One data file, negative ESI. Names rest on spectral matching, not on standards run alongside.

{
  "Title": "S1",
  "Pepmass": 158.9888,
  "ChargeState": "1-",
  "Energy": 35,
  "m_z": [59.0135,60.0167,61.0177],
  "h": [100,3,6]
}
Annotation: Unassigned. RT = 7.0 min

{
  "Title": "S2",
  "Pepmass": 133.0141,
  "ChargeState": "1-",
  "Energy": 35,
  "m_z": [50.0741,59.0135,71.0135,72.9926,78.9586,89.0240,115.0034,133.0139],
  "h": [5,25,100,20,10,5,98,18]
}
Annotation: Level 2: Malic acid | C4H6O5 | [M-H]- | OC(=O)CC(O)C(=O)O. Class: Organic acids and derivatives / Hydroxy acids and derivatives. RT = 6.9 min.
Assigned peaks: 59.0135: C2H3O2- acetate or sugar cross-ring ion | 71.0135: C3H3O2- loss of CH2O3 | 72.9926: C2HO3- loss of C2H4O2 | 89.0240: C3H5O3- loss of CO2 | 115.0034: C4H3O4- loss of H2O | 133.0139: C4H5O5- precursor

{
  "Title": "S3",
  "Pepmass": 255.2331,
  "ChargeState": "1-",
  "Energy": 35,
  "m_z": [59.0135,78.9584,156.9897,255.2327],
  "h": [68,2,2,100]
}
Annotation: Ion C16H31O2-, likely [M-H]- of C16H32O2; structure open. Likely class: Fatty Acyls. RT = 6.8 min.
Assigned peaks: 59.0135: C2H3O2- | 255.2327: C16H31O2- precursor
Ranked candidates for C16H32O2 [M-H]-: Palmitic acid, CCCCCCCCCCCCCCCC(=O)O 0.30 | Tetradecyl acetate, CCCCCCCCCCCCCCOC(C)=O 0.07 | none of these 0.63

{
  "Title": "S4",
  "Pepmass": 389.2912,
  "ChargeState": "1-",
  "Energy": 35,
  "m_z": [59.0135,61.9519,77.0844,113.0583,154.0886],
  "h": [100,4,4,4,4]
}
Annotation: Ion formula C21H41O6-; adduct and structure open. RT = 7.1 min.
Assigned peaks: 59.0135: C2H3O2-

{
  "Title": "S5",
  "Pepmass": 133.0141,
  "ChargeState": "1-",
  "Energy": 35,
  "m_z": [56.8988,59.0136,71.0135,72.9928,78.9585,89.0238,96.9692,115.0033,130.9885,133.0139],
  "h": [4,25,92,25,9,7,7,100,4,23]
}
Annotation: Malic acid, C4H6O5, [M-H]-, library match (level 2). SMILES O=C(O)CC(O)C(=O)O. Compound class: Organic acids and derivatives > Hydroxy acids and derivatives. RT = 6.8 min.
Assigned peaks: 59.0136: C2H3O2- acetate or sugar cross-ring ion | 71.0135: C3H3O2- loss of CH2O3 | 72.9928: C2HO3- loss of C2H4O2 | 89.0238: C3H5O3- loss of CO2 | 115.0033: C4H3O4- loss of H2O | 133.0139: C4H5O5- precursor

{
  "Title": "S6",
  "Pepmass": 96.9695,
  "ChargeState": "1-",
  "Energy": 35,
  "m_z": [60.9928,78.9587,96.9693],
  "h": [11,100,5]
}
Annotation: Ion formula H2O4P-; adduct and structure open. May be an in-source fragment. RT = 7.0 min.
Assigned peaks: 78.9587: O3P- loss of H2O | 96.9693: H2O4P- precursor

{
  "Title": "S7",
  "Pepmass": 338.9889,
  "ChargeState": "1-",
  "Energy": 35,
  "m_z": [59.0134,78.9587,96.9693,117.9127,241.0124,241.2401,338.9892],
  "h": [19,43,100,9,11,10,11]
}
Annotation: Ion C6H13O12P2-, likely [M-H]- of C6H14O12P2; structure open. Likely class: Organooxygen compounds. RT = 7.0 min.
Assigned peaks: 59.0134: C2H3O2- | 78.9587: O3P- | 96.9693: H2O4P- | 338.9892: C6H13O12P2- precursor
Ranked candidates for C6H14O12P2 [M-H]-: Fosfructose, O=P(O)(O)OCC1OC(O)(COP(=O)(O)O)C(O)C1O 0.30 | 1,6-di-O-phosphono-fructose, O=C(COP(=O)(O)O)C(O)C(O)C(O)COP(=O)(O)O 0.14 | Fructose 2,6-bisphosphate, O=P(O)(O)OCC1OC(CO)(OP(=O)(O)O)C(O)C1O 0.13 | none of these 0.43

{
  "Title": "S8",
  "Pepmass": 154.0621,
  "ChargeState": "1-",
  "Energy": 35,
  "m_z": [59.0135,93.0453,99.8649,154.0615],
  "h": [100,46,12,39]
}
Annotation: Ion C6H8N3O2-, likely [M-H]- of C6H9N3O2; structure open. RT = 6.9 min.
Assigned peaks: 59.0135: C2H3O2- loss of C4H5N3 | 93.0453: C5H5N2- loss of CH3NO2 | 154.0615: C6H8N3O2- precursor
Ranked candidates for C6H9N3O2 [M-H]-: histidine, NC(Cc1c[nH]cn1)C(=O)O 0.13 | none of these 0.87

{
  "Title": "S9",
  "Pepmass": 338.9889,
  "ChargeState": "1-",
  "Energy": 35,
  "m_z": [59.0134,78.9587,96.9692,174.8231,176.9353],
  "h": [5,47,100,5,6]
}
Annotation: Ion C6H13O12P2-, likely [M-H]- of C6H14O12P2; structure open. Likely class: Organooxygen compounds. RT = 6.8 min.
Assigned peaks: 59.0134: C2H3O2- | 78.9587: O3P- | 96.9692: H2O4P-
Ranked candidates for C6H14O12P2 [M-H]-: Fosfructose, O=P(O)(O)OCC1OC(O)(COP(=O)(O)O)C(O)C1O 0.30 | 1,6-di-O-phosphono-fructose, O=C(COP(=O)(O)O)C(O)C(O)C(O)COP(=O)(O)O 0.14 | Fructose 2,6-bisphosphate, O=P(O)(O)OCC1OC(CO)(OP(=O)(O)O)C(O)C1O 0.13 | none of these 0.43

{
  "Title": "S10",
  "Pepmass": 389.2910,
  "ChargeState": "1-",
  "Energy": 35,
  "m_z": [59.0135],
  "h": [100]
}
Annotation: Ion formula C21H41O6-; adduct and structure open. RT = 6.9 min.
Assigned peaks: 59.0135: C2H3O2-

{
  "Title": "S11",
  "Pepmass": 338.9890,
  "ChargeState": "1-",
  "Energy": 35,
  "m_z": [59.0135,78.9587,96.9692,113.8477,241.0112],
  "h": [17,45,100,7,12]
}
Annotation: Ion C6H13O12P2-, likely [M-H]- of C6H14O12P2; structure open. Likely class: Organooxygen compounds. RT = 6.9 min.
Assigned peaks: 59.0135: C2H3O2- | 78.9587: O3P- | 96.9692: H2O4P- | 241.0112: C6H10O8P- loss of H3PO4
Ranked candidates for C6H14O12P2 [M-H]-: Fosfructose, O=P(O)(O)OCC1OC(O)(COP(=O)(O)O)C(O)C1O 0.30 | 1,6-di-O-phosphono-fructose, O=C(COP(=O)(O)O)C(O)C(O)C(O)COP(=O)(O)O 0.14 | Fructose 2,6-bisphosphate, O=P(O)(O)OCC1OC(CO)(OP(=O)(O)O)C(O)C1O 0.13 | none of these 0.43

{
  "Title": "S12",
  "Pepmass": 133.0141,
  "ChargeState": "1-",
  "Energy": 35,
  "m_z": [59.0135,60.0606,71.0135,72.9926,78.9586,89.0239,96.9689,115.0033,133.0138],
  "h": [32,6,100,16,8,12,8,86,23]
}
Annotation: [M-H]-, C4H6O5, O=C(O)CC(O)C(=O)O, Malic acid [level 2]. (Hydroxy acids and derivatives). RT = 7.0 min.
Assigned peaks: 59.0135: C2H3O2- acetate or sugar cross-ring ion | 71.0135: C3H3O2- loss of CH2O3 | 72.9926: C2HO3- loss of C2H4O2 | 89.0239: C3H5O3- loss of CO2 | 115.0033: C4H3O4- loss of H2O | 133.0138: C4H5O5- precursor

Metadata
Organism: Vibrio cholerae
Acquired on: Thermo Fusion Orbitrap
Strain: N16961 background
Material: bacterial cells
Method: hilic neg
Study: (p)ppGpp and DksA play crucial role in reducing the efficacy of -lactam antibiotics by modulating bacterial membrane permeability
